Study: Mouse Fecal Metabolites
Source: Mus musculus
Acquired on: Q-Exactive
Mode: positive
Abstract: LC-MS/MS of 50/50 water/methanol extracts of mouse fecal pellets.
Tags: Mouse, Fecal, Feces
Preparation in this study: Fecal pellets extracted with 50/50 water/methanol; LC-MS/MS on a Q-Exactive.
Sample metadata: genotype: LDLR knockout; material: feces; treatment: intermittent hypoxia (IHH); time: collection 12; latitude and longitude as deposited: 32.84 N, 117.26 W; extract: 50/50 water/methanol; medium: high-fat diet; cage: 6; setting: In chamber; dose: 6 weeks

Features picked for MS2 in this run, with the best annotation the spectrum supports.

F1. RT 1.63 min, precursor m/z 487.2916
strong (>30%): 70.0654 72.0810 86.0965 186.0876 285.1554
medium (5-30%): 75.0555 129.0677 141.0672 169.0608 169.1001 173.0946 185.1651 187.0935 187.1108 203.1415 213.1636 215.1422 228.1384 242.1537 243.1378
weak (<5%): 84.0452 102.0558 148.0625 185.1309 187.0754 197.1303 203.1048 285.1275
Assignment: Likely formula C21H38N6O7 ([M+H]+, ion C21H39N6O7+). Confidence 0.93.
Assigned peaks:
m/z 285.1554 C12H21N4O4+
m/z 243.1378 C16H19O2+
m/z 242.1537 C16H20NO+
m/z 228.1384 C15H18NO+
m/z 215.1422 C15H19O+
m/z 213.1636 C16H21+
m/z 187.1108 C13H15O+
m/z 186.0876 C7H12N3O3+
m/z 185.1651 C10H21N2O+
m/z 169.1001 C13H13+
m/z 169.0608 C7H9N2O3+
m/z 141.0672 C6H9N2O2+
m/z 86.0965 C5H12N+
m/z 84.0452 C4H6NO+
m/z 75.0555 C2H7N2O+
m/z 72.0810 C4H10N+
m/z 70.0654 C4H8N+

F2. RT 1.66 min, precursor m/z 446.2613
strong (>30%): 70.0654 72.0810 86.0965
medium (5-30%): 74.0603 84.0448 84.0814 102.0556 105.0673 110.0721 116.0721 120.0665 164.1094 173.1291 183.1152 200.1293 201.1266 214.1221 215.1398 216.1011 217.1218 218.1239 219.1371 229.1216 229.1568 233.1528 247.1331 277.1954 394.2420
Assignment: Likely formula C19H35N5O7 ([M+H]+, ion C19H36N5O7+). Confidence 0.91.
Assigned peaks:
m/z 233.1528 C15H21O2+
m/z 229.1216 C15H17O2+
m/z 219.1371 C14H19O2+
m/z 217.1218 C14H17O2+
m/z 216.1011 C13H14NO2+
m/z 215.1398 C10H19N2O3+
m/z 214.1221 C14H16NO+
m/z 201.1266 C14H17O+
m/z 200.1293 C10H18NO3+
m/z 173.1291 C8H17N2O2+
m/z 120.0665 C4H10NO3+
m/z 110.0721 C5H8N3+
m/z 102.0556 C4H8NO2+
m/z 86.0965 C5H12N+
m/z 84.0814 C5H10N+
m/z 84.0448 C4H6NO+
m/z 74.0603 C3H8NO+
m/z 72.0810 C4H10N+
m/z 70.0654 C4H8N+

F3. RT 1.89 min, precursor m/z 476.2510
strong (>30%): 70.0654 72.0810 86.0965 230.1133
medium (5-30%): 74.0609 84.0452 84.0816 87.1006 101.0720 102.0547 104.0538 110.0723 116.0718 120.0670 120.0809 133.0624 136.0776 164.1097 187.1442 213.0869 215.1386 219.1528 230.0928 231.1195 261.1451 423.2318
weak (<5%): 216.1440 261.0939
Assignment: Composition C23H34N5O6+; not identified further. Class: Carboxylic acids and derivatives. Confidence 0.99.
Assigned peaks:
m/z 261.1451 C11H21N2O5+
m/z 230.1133 C9H16N3O4+
m/z 230.0928 C12H12N3O2+
m/z 215.1386 C10H19N2O3+
m/z 213.0869 C9H13N2O4+
m/z 187.1442 C9H19N2O2+
m/z 133.0624 C7H7N3+•
m/z 120.0809 C8H10N+
m/z 116.0718 C5H10NO2+
m/z 110.0723 C5H8N3+
m/z 102.0547 C4H8NO2+
m/z 101.0720 C4H9N2O+
m/z 86.0965 C5H12N+
m/z 84.0816 C5H10N+
m/z 84.0452 C4H6NO+
m/z 74.0609 C3H8NO+
m/z 72.0810 C4H10N+
m/z 70.0654 C4H8N+

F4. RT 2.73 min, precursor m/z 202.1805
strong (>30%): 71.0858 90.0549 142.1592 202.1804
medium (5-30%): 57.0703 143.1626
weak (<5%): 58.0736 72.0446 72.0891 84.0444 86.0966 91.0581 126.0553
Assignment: Likely formula C11H23NO2 ([M+H]+, ion C11H24NO2+). Confidence 0.99.
Assigned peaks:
m/z 202.1804 precursor
m/z 142.1592 C9H20N+
m/z 90.0549 C3H8NO2+
m/z 72.0446 C3H6NO+
m/z 71.0858 C5H11+
m/z 57.0703 C4H9+

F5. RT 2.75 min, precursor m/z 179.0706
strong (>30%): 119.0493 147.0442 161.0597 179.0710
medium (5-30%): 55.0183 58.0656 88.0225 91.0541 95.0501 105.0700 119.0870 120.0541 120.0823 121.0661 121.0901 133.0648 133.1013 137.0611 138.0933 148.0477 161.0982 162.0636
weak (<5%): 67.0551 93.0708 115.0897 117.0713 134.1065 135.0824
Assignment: Putatively Coniferyl aldehyde (C10H10O3, [M+H]+): COc1cc(C=CC=O)ccc1O.
Assigned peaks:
m/z 179.0710 precursor
m/z 161.0597 C10H9O2+
m/z 147.0442 C9H7O2+ coumaroyl acylium
m/z 133.0648 C9H9O+
m/z 121.0661 C8H9O+
m/z 119.0493 C8H7O+
m/z 105.0700 C8H9+
m/z 95.0501 C6H7O+
m/z 93.0708 C7H9+
m/z 91.0541 C7H7+ benzyl/tropylium
m/z 67.0551 C5H7+
m/z 55.0183 C3H3O+

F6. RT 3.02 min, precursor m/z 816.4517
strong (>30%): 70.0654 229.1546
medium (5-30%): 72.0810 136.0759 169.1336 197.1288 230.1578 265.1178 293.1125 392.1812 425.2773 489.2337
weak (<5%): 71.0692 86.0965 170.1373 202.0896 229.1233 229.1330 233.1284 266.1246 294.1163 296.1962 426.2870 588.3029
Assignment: Likely formula C40H61N7O11 ([M+H]+, ion C40H62N7O11+). Confidence 0.91.
Assigned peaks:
m/z 229.1546 C11H21N2O3+
m/z 229.1330 C14H17N2O+
m/z 197.1288 C10H17N2O2+
m/z 169.1336 C9H17N2O+
m/z 136.0759 C8H10NO+
m/z 86.0965 C5H12N+
m/z 72.0810 C4H10N+
m/z 70.0654 C4H8N+

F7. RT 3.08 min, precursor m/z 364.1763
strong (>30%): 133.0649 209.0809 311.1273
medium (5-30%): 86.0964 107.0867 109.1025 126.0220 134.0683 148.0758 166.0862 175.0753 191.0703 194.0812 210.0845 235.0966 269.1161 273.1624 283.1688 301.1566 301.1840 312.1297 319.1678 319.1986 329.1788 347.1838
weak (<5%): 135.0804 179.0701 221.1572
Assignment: Composition C19H26NO6+; not identified further. Confidence 1.00.
Assigned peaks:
m/z 311.1273 C19H19O4+
m/z 269.1161 C17H17O3+
m/z 235.0966 C13H15O4+
m/z 209.0809 C11H13O4+
m/z 194.0812 C10H12NO3+
m/z 191.0703 C11H11O3+
m/z 179.0701 C10H11O3+
m/z 175.0753 C11H11O2+
m/z 166.0862 C9H12NO2+
m/z 135.0804 C9H11O+
m/z 133.0649 C9H9O+
m/z 109.1025 C8H13+
m/z 107.0867 C8H11+

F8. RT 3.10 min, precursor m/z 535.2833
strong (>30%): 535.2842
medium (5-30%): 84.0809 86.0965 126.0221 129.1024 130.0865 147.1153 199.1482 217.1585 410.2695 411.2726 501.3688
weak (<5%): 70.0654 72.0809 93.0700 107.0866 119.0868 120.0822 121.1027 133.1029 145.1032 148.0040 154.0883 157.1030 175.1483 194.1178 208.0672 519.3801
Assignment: Composition C28H43N2O6S+; not identified further. This ion alone may not settle the call. Confidence 0.92.
Assigned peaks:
m/z 535.2842 precursor
m/z 217.1585 C15H21O+
m/z 199.1482 C15H19+
m/z 194.1178 C11H16NO2+
m/z 175.1483 C13H19+
m/z 130.0865 C6H12NO2+
m/z 129.1024 C6H13N2O+
m/z 126.0221 C2H8NO3S+
m/z 119.0868 C9H11+
m/z 107.0866 C8H11+
m/z 93.0700 C7H9+
m/z 86.0965 C5H12N+
m/z 84.0809 C5H10N+
m/z 72.0809 C4H10N+
m/z 70.0654 C4H8N+

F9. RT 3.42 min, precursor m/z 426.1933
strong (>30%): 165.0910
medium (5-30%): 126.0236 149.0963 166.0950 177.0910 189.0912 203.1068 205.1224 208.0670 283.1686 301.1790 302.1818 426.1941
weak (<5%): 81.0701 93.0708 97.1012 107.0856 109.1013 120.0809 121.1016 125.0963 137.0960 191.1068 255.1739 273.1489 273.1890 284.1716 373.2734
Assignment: Composition C21H32NO6S+; not identified further. Confidence 0.90.
Assigned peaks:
m/z 426.1941 precursor
m/z 301.1790 C19H25O3+
m/z 283.1686 C19H23O2+
m/z 273.1489 C17H21O3+
m/z 205.1224 C13H17O2+
m/z 203.1068 C13H15O2+
m/z 191.1068 C12H15O2+
m/z 189.0912 C12H13O2+
m/z 177.0910 C11H13O2+
m/z 165.0910 C10H13O2+
m/z 149.0963 C10H13O+
m/z 125.0963 C8H13O+
m/z 109.1013 C8H13+
m/z 97.1012 C7H13+

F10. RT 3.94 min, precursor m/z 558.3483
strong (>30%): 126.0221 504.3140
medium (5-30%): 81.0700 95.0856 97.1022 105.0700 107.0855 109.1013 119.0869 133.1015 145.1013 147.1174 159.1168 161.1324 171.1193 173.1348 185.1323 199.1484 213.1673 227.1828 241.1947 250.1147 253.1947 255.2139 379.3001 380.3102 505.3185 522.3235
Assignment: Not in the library, but it fragments like (((3a,7a,22S)-3,7,22-trihydroxy-24-oxocholan-24-yl)amino)ethanesulfonic acid (CC(CC(O)C(=O)NCCS(=O)(=O)O)C1CCC2C3C(O)CC4CC(O)CCC4(C)C3CCC12C) offset by +42.0470 = +C3H6. That gives C29H51NO7S ([M+H]+). The scaffold is a hypothesis.
Assigned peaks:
m/z 379.3001 C27H39O+
m/z 255.2139 C16H31S+
m/z 253.1947 C19H25+
m/z 241.1947 C18H25+
m/z 227.1828 C14H27S+
m/z 213.1673 C13H25S+
m/z 199.1484 C15H19+
m/z 185.1323 C14H17+
m/z 173.1348 C10H21S+
m/z 171.1193 C10H19S+
m/z 161.1324 C12H17+
m/z 159.1168 C12H15+
m/z 147.1174 C11H15+
m/z 145.1013 C11H13+
m/z 133.1015 C10H13+
m/z 126.0221 C2H8NO3S+
m/z 109.1013 C8H13+
m/z 107.0855 C8H11+
m/z 105.0700 C8H9+
m/z 97.1022 C7H13+
m/z 95.0856 C7H11+
m/z 81.0700 C6H9+

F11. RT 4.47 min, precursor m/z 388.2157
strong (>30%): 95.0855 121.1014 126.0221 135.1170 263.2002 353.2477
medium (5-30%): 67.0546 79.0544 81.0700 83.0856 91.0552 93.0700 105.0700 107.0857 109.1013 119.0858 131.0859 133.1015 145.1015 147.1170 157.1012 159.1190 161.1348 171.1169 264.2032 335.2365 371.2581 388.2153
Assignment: Ion formula probably C19H34NO5S+. Confidence 0.69.
Assigned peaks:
m/z 388.2153 precursor
m/z 263.2002 C17H27O2+
m/z 171.1169 C13H15+
m/z 161.1348 C9H21S+
m/z 157.1012 C12H13+
m/z 147.1170 C11H15+
m/z 145.1015 C11H13+
m/z 135.1170 C10H15+
m/z 133.1015 C10H13+
m/z 131.0859 C10H11+
m/z 126.0221 C2H8NO3S+
m/z 121.1014 C9H13+
m/z 119.0858 C9H11+
m/z 109.1013 C8H13+
m/z 107.0857 C8H11+
m/z 105.0700 C8H9+
m/z 95.0855 C7H11+
m/z 93.0700 C7H9+
m/z 91.0552 C7H7+
m/z 83.0856 C6H11+
m/z 81.0700 C6H9+
m/z 79.0544 C6H7+
m/z 67.0546 C5H7+

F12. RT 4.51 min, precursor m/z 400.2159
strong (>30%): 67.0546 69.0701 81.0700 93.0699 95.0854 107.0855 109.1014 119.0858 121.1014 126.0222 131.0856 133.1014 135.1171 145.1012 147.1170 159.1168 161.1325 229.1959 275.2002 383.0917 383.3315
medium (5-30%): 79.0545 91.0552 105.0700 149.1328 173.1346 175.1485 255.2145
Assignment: Formula C20H33NO5S ([M+H]+), rings plus double bonds: 5. No structure assigned.
Assigned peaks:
m/z 275.2002 C18H27O2+
m/z 255.2145 C16H31S+
m/z 229.1959 C17H25+
m/z 175.1485 C13H19+
m/z 173.1346 C10H21S+
m/z 161.1325 C12H17+
m/z 159.1168 C12H15+
m/z 149.1328 C11H17+
m/z 147.1170 C11H15+
m/z 145.1012 C11H13+
m/z 135.1171 C10H15+
m/z 133.1014 C10H13+
m/z 131.0856 C10H11+
m/z 126.0222 C2H8NO3S+
m/z 121.1014 C9H13+
m/z 119.0858 C9H11+
m/z 109.1014 C8H13+
m/z 107.0855 C8H11+
m/z 105.0700 C8H9+
m/z 95.0854 C7H11+
m/z 93.0699 C7H9+
m/z 91.0552 C7H7+
m/z 81.0700 C6H9+
m/z 79.0545 C6H7+
m/z 69.0701 C5H9+
m/z 67.0546 C5H7+

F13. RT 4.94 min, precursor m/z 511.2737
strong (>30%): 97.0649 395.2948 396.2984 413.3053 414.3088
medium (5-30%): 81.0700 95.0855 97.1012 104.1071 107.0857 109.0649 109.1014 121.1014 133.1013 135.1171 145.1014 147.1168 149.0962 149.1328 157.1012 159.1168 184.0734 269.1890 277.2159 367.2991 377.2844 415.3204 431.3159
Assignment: Likely formula C27H42O7S ([M+H]+, ion C27H43O7S+). Confidence 0.92.
Assigned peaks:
m/z 431.3159 C27H43O4+
m/z 415.3204 C27H43O3+
m/z 413.3053 C27H41O3+
m/z 367.2991 C26H39O+
m/z 277.2159 C18H29O2+
m/z 269.1890 C19H25O+
m/z 184.0734 C9H12O4+•
m/z 159.1168 C12H15+
m/z 157.1012 C12H13+
m/z 149.1328 C11H17+
m/z 149.0962 C10H13O+
m/z 147.1168 C11H15+
m/z 145.1014 C11H13+
m/z 135.1171 C10H15+
m/z 133.1013 C10H13+
m/z 121.1014 C9H13+
m/z 109.1014 C8H13+
m/z 109.0649 C7H9O+
m/z 107.0857 C8H11+
m/z 97.1012 C7H13+
m/z 97.0649 C6H9O+
m/z 95.0855 C7H11+
m/z 81.0700 C6H9+

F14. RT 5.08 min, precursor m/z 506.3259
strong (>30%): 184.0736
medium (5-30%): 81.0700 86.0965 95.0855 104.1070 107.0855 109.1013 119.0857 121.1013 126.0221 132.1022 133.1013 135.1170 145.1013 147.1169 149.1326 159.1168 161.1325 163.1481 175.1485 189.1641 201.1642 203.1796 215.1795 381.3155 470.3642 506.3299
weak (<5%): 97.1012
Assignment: [M+H]+ of LPC 17:2, C25H48NO7P (rule-based lipid annotation). The chain is known only by its carbons and double bonds.
Assigned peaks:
m/z 506.3299 precursor
m/z 215.1795 C16H23+
m/z 203.1796 C15H23+
m/z 201.1642 C15H21+
m/z 189.1641 C14H21+
m/z 184.0736 C5H15NO4P+
m/z 175.1485 C13H19+
m/z 163.1481 C12H19+
m/z 161.1325 C12H17+
m/z 159.1168 C12H15+
m/z 149.1326 C11H17+
m/z 147.1169 C11H15+
m/z 145.1013 C11H13+
m/z 135.1170 C10H15+
m/z 133.1013 C10H13+
m/z 132.1022 C6H14NO2+
m/z 121.1013 C9H13+
m/z 119.0857 C9H11+
m/z 109.1013 C8H13+
m/z 107.0855 C8H11+
m/z 104.1070 C5H14NO+
m/z 97.1012 C7H13+
m/z 95.0855 C7H11+
m/z 86.0965 C5H12N+
m/z 81.0700 C6H9+

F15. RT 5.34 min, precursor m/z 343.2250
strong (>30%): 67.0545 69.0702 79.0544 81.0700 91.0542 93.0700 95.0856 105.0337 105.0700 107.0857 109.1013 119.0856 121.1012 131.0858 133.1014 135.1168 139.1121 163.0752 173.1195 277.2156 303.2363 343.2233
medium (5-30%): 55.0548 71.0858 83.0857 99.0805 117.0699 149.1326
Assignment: Formula only (level 4): C20H32O3, [M+Na]+.
Assigned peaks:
m/z 343.2233 precursor
m/z 163.0752 C10H11O2+
m/z 149.1326 C11H17+
m/z 139.1121 C9H15O+
m/z 135.1168 C10H15+
m/z 133.1014 C10H13+
m/z 131.0858 C10H11+
m/z 121.1012 C9H13+
m/z 119.0856 C9H11+
m/z 117.0699 C9H9+
m/z 109.1013 C8H13+
m/z 107.0857 C8H11+
m/z 105.0700 C8H9+
m/z 105.0337 C7H5O+
m/z 99.0805 C6H11O+
m/z 95.0856 C7H11+
m/z 93.0700 C7H9+
m/z 91.0542 C7H7+
m/z 83.0857 C6H11+
m/z 81.0700 C6H9+
m/z 79.0544 C6H7+
m/z 71.0858 C5H11+
m/z 69.0702 C5H9+
m/z 67.0545 C5H7+
m/z 55.0548 C4H7+

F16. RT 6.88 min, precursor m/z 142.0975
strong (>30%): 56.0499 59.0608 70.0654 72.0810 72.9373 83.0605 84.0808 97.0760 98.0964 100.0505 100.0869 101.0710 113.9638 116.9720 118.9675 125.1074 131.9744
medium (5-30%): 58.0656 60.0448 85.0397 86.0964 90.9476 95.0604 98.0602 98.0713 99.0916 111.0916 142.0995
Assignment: Composition C6H12N3O+; not identified further. Confidence 0.95.
Assigned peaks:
m/z 101.0710 C4H9N2O+
m/z 100.0869 C4H10N3+
m/z 100.0505 C3H6N3O+
m/z 99.0916 C5H11N2+
m/z 98.0713 C4H8N3+
m/z 98.0602 C5H8NO+
m/z 97.0760 C5H9N2+
m/z 95.0604 C5H7N2+
m/z 86.0964 C5H12N+
m/z 85.0397 C3H5N2O+
m/z 84.0808 C5H10N+
m/z 83.0605 C4H7N2+
m/z 72.0810 C4H10N+
m/z 70.0654 C4H8N+
m/z 60.0448 C2H6NO+
m/z 59.0608 C2H7N2+
m/z 58.0656 C3H8N+
m/z 56.0499 C3H6N+
